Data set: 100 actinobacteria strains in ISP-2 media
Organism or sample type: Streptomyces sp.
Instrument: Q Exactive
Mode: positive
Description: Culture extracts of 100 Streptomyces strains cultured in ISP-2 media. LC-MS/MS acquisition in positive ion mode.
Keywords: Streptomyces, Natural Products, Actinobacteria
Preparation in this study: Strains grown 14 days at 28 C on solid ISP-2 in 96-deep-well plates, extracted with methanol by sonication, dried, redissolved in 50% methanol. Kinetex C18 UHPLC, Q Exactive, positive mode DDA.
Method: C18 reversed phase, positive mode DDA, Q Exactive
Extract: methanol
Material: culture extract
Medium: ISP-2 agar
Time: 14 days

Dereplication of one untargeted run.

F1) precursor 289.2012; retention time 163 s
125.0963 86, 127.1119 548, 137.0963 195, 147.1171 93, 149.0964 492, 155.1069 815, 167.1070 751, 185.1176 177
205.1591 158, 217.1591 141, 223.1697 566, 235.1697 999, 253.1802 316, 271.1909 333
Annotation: Likely formula C15H28O5 ([M+H]+, ion C15H29O5+). (p = 0.94).
Fragment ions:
271.1909: C15H27O4+ loss of H2O
253.1802: C15H25O3+ loss of 2 H2O
235.1697: C15H23O2+ loss of 3 H2O
223.1697: C14H23O2+ loss of CH6O3
217.1591: C15H21O+ loss of H8O4
205.1591: C14H21O+ loss of CH8O4
185.1176: C10H17O3+
155.1069: C9H15O2+
149.0964: C10H13O+
147.1171: C11H15+
137.0963: C9H13O+
127.1119: C8H15O+
125.0963: C8H13O+

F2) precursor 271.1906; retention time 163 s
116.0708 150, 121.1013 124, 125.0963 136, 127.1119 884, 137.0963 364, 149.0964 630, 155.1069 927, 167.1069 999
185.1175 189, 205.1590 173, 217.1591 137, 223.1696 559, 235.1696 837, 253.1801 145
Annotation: Composition C15H27O4+; not identified further. (p = 1.00) Co-elutes with F1, which gives this ion as a fragment: possibly formed in the source.
Fragment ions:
253.1801: C15H25O3+ loss of H2O
235.1696: C15H23O2+ loss of 2 H2O
223.1696: C14H23O2+ loss of CH4O2
217.1591: C15H21O+ loss of 3 H2O
205.1590: C14H21O+ loss of CH6O3
185.1175: C10H17O3+ loss of C5H10O
167.1069: C10H15O2+
155.1069: C9H15O2+
149.0964: C10H13O+
137.0963: C9H13O+
127.1119: C8H15O+
125.0963: C8H13O+
121.1013: C9H13+

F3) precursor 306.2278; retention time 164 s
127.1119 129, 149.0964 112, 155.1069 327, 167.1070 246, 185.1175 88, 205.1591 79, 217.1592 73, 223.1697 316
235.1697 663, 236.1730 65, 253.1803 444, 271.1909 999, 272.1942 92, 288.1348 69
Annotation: Likely formula C15H28O5 ([M+NH4]+, ion C15H32NO5+). (p = 0.98).
Fragment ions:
271.1909: C15H27O4+ loss of H2O + NH3
253.1803: C15H25O3+ loss of 2 H2O + NH3
235.1697: C15H23O2+ loss of H9NO3
223.1697: C14H23O2+ loss of CH9NO3
217.1592: C15H21O+ loss of H11NO4
205.1591: C14H21O+
167.1070: C10H15O2+
155.1069: C9H15O2+
149.0964: C10H13O+
127.1119: C8H15O+

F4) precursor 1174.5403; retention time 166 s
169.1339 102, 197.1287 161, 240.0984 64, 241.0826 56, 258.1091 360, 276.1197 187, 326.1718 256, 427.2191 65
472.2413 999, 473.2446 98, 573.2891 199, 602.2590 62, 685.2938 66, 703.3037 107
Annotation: Unknown.

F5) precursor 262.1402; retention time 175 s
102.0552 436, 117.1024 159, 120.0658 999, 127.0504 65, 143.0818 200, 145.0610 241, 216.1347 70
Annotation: Likely formula C10H19N3O5 ([M+H]+, ion C10H20N3O5+). Class: Carboxylic acids and derivatives. (p = 0.89).
Fragment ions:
216.1347: C9H18N3O3+ loss of CH2O2
145.0610: C5H9N2O3+
143.0818: C6H11N2O2+
127.0504: C5H7N2O2+
120.0658: C4H10NO3+
117.1024: C5H13N2O+
102.0552: C4H8NO2+

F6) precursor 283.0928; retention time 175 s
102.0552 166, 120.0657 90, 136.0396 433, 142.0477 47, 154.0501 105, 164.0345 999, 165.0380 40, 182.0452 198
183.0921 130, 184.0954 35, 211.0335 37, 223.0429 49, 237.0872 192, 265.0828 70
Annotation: Likely formula C12H14N2O6 ([M+H]+, ion C12H15N2O6+). Class: Benzene and substituted derivatives. (p = 0.95).
Ranked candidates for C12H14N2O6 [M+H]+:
N-(3-formamido-2-hydroxybenzoyl)-l-threonine, CC(O)C(NC(=O)c1cccc(NC=O)c1O)C(=O)O, p=28%
COC(=O)C(CO)NC(=O)c1cccc(NC=O)c1O, p=5%
CC(OC(=O)c1cccc(NC=O)c1O)C(N)C(=O)O (in silico), p=4%
something else, p=63%
Fragment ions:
265.0828: C12H13N2O5+ loss of H2O
237.0872: C11H13N2O4+ loss of CH2O2
182.0452: C8H8NO4+
164.0345: C8H6NO3+
154.0501: C7H8NO3+
136.0396: C7H6NO2+
120.0657: C4H10NO3+
102.0552: C4H8NO2+

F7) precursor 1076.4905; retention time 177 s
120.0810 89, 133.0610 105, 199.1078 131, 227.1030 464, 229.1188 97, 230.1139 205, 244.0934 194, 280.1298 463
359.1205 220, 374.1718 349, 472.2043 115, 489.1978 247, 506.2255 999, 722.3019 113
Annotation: Unassigned.

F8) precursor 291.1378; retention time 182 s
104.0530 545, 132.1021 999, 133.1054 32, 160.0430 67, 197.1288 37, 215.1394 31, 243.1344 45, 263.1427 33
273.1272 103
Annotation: Likely formula C12H22N2O4S ([M+H]+, ion C12H23N2O4S+). Class: Carboxylic acids and derivatives. (p = 0.99).
Ranked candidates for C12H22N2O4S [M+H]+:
CSCCC(NC=O)C(=O)NC(CC(C)C)C(=O)O, p=18%
CCC(C)C(NC(=O)C(CCSC)NC=O)C(=O)O (in silico), p=6%
something else, p=76%
Fragment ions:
273.1272: C12H21N2O3S+ loss of H2O
243.1344: C11H19N2O4+ loss of CH4S
160.0430: C6H10NO2S+
132.1021: C6H14NO2+
104.0530: C4H10NS+

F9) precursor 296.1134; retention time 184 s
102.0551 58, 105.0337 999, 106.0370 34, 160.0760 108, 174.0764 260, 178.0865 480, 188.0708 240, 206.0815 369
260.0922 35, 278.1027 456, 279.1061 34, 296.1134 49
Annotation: Likely formula C14H17NO6 ([M+H]+, ion C14H18NO6+). (p = 1.00).
Fragment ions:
296.1134: precursor
278.1027: C14H16NO5+ loss of H2O
206.0815: C11H12NO3+ loss of C3H6O3
188.0708: C11H10NO2+
178.0865: C10H12NO2+
174.0764: C7H12NO4+
160.0760: C10H10NO+
105.0337: C7H5O+
102.0551: C4H8NO2+

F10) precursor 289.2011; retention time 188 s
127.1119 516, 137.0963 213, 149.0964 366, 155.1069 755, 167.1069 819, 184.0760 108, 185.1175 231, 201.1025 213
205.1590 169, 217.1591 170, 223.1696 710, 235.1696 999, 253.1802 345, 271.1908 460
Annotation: Likely formula C15H28O5 ([M+H]+, ion C15H29O5+). (p = 0.93).
Fragment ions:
271.1908: C15H27O4+ loss of H2O
253.1802: C15H25O3+ loss of 2 H2O
235.1696: C15H23O2+ loss of 3 H2O
223.1696: C14H23O2+ loss of CH6O3
217.1591: C15H21O+ loss of H8O4
205.1590: C14H21O+ loss of CH8O4
185.1175: C10H17O3+
155.1069: C9H15O2+
149.0964: C10H13O+
137.0963: C9H13O+
127.1119: C8H15O+

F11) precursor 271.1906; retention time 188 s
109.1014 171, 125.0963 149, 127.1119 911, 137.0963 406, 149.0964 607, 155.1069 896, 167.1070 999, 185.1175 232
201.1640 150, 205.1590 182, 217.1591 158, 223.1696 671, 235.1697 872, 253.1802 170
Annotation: Composition C15H27O4+; not identified further. (p = 1.00) Co-elutes with F10, which gives this ion as a fragment: possibly formed in the source.
Fragment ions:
253.1802: C15H25O3+ loss of H2O
235.1697: C15H23O2+ loss of 2 H2O
223.1696: C14H23O2+ loss of CH4O2
217.1591: C15H21O+ loss of 3 H2O
205.1590: C14H21O+ loss of CH6O3
185.1175: C10H17O3+ loss of C5H10O
167.1070: C10H15O2+
155.1069: C9H15O2+
149.0964: C10H13O+
137.0963: C9H13O+
127.1119: C8H15O+
125.0963: C8H13O+
109.1014: C8H13+

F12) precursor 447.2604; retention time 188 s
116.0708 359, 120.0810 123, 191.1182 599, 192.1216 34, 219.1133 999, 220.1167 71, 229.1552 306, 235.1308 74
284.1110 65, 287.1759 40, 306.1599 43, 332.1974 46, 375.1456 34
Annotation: Likely formula C23H34N4O5 ([M+H]+, ion C23H35N4O5+). Class: Polypeptides. (p = 0.94).
Fragment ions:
332.1974: C18H26N3O3+
229.1552: C11H21N2O3+
219.1133: C12H15N2O2+
191.1182: C11H15N2O+
120.0810: C8H10N+
116.0708: C5H10NO2+
